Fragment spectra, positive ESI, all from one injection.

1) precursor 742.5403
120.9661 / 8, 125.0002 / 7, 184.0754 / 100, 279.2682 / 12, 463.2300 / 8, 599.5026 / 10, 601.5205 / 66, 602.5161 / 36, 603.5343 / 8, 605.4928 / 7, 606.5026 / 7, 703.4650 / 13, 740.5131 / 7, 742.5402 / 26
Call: Ion formula C41H77NO8P+; adduct and structure open. Likely class: Glycerophospholipids. RT 11.7 min.
Peak assignments: m/z 742.5402 precursor; m/z 605.4928 C34H70O6P+; m/z 601.5205 C39H69O4+; m/z 279.2682 C19H35O+; m/z 125.0002 C2H6O4P+

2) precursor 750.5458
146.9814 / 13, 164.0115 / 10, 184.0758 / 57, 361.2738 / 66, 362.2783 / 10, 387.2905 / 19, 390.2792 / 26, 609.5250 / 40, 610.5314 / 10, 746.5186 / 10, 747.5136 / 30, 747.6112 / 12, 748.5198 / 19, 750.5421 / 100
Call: Ion formula C43H77NO7P+; adduct and structure open. Likely class: Glycerophospholipids. RT 11.8 min.
Peak assignments: m/z 750.5421 precursor; m/z 387.2905 C25H39O3+; m/z 361.2738 C23H37O3+; m/z 164.0115 C4H7NO4P+

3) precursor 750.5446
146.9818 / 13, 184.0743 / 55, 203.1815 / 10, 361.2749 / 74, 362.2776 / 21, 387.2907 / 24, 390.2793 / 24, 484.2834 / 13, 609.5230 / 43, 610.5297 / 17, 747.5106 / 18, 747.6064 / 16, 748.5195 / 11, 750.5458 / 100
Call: Ion formula C43H77NO7P+; adduct and structure open. Likely class: Glycerophospholipids. RT 11.8 min.
Peak assignments: m/z 750.5458 precursor; m/z 484.2834 C25H43NO6P+; m/z 387.2907 C25H39O3+; m/z 361.2749 C23H37O3+; m/z 203.1815 C15H23+; m/z 184.0743 C5H15NO4P+

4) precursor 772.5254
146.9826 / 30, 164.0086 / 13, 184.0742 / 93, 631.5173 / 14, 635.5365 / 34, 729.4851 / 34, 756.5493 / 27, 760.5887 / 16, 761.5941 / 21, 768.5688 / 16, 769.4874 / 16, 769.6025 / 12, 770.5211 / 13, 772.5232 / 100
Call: Ion formula C43H76NNaO7P+; adduct and structure open. Likely class: Glycerophospholipids. This ion alone may not settle the call. RT 11.9 min.
Peak assignments: m/z 772.5232 precursor; m/z 729.4851 C41H71NaO7P+ (loss of C2H5N); m/z 164.0086 C2H8NNaO4P+; m/z 146.9826 C2H5NaO4P+

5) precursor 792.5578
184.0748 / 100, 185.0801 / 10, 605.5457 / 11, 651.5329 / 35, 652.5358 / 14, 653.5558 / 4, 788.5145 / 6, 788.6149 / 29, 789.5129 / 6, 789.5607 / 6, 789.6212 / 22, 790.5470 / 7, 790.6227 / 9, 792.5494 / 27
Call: Ion formula C45H79NO8P+; adduct and structure open. Likely class: Glycerophospholipids. RT 11.9 min.

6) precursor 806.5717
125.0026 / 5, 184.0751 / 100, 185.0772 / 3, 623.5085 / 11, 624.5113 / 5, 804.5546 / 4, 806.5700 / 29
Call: C46H81NO8P+; most likely C46H80NO8P as [M+H]+. No structure assigned. Likely class: Glycerophospholipids. RT 11.9 min.

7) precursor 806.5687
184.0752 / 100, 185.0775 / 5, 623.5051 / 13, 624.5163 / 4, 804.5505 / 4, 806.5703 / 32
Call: PC 38:6, C46H80NO8P, [M+H]+; phosphatidylcholine by its class-specific fragments. RT 12.0 min.

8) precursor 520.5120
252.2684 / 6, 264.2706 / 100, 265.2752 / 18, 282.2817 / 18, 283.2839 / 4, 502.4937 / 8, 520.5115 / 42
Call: Ion formula C34H66NO2+; adduct and structure open. Likely class: Sphingolipids. RT 12.1 min.
Peak assignments: m/z 520.5115 precursor; m/z 282.2817 C18H36NO+; m/z 264.2706 C18H34N+; m/z 252.2684 C17H34N+

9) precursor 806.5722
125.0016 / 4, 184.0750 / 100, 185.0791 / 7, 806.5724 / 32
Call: [M+H]+ of PC 38:6, C46H80NO8P (rule-based lipid annotation). RT 12.2 min.

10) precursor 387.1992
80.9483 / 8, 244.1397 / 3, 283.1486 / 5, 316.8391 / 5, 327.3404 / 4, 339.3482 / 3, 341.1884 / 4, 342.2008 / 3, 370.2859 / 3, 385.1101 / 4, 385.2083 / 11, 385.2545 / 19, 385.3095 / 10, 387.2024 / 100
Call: Not annotated. RT 12.4 min.

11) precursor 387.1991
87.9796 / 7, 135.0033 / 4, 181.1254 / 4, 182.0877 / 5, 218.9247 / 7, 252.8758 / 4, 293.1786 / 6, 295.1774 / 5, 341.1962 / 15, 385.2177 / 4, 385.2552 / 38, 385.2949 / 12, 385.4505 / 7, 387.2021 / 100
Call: No confident match or formula. RT 12.5 min.

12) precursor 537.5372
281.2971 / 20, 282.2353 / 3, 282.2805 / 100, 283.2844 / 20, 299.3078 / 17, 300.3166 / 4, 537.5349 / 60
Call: C34H69N2O2+; most likely C34H68N2O2 as [M+H]+. No structure assigned. Likely class: Fatty Acyls. RT 12.7 min.
Candidates for C34H68N2O2 [M+H]+, with the chance of each: N-[2-(hexadecanoylamino)ethyl]hexadecanamide, CCCCCCCCCCCCCCCC(=O)NCCNC(=O)CCCCCCCCCCCCCCC 59%; none of these 41%
Peak assignments: m/z 537.5349 precursor; m/z 299.3078 C18H39N2O+; m/z 282.2805 C18H36NO+; m/z 281.2971 C18H37N2+

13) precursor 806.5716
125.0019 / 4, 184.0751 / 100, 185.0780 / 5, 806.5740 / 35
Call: Lipid PC 38:6 (C46H80NO8P, [M+H]+); chains and positions are not fixed. RT 12.7 min.
Peak assignments: m/z 806.5740 precursor; m/z 125.0019 C2H6O4P+

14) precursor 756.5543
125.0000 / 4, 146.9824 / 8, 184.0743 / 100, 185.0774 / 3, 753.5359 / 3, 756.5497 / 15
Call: C42H79NO8P+; most likely C42H78NO8P as [M+H]+. No structure assigned. Likely class: Glycerophospholipids. RT 12.7 min.
Peak assignments: m/z 756.5497 precursor; m/z 184.0743 C5H15NO4P+

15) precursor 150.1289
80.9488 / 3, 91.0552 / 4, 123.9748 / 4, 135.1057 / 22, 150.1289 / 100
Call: Ion formula C10H16N+; adduct and structure open. RT 13.1 min.
Peak assignments: m/z 150.1289 precursor; m/z 91.0552 C7H7+ (loss of C3H9N)

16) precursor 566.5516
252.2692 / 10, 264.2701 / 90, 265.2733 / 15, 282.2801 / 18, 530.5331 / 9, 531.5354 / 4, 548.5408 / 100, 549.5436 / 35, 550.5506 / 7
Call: [M+H]+ of Cer 18:1;O2/18:0, C36H71NO3 (rule-based lipid annotation). RT 13.1 min.
Peak assignments: m/z 548.5408 C36H70NO2+ (loss of H2O); m/z 530.5331 C36H68NO+ (loss of 2 H2O); m/z 282.2801 C18H36NO+; m/z 264.2701 C18H34N+; m/z 252.2692 C17H34N+

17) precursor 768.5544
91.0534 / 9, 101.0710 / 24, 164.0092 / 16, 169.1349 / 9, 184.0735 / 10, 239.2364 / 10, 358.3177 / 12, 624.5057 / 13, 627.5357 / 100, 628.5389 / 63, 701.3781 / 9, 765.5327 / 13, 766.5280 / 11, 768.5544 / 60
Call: Ion formula C43H79NO8P+; adduct and structure open. Likely class: Glycerophospholipids. RT 13.6 min.
Peak assignments: m/z 768.5544 precursor; m/z 627.5357 C41H71O4+; m/z 239.2364 C16H31O+; m/z 184.0735 C5H15NO4P+; m/z 91.0534 C7H7+

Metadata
Species: Mus musculus
Acquired on: maXis
Treatment: poly I:C, no Streptococcus
Material: fetal brain
Title: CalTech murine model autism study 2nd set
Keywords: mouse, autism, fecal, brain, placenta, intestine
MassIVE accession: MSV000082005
